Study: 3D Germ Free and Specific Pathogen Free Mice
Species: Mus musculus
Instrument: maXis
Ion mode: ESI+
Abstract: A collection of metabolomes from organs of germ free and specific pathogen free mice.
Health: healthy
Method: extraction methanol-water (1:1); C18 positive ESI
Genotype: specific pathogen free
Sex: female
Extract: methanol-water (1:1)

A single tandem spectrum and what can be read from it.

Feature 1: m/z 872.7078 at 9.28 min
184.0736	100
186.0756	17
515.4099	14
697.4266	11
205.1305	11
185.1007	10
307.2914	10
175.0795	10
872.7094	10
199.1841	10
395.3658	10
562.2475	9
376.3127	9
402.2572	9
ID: Lipid: PC 42:1 (C50H98NO8P, [M+H]+).
Fragment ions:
  184.0736: C5H15NO4P+
  395.3658: C29H47+
  872.7094: C50H99NO8P+ precursor
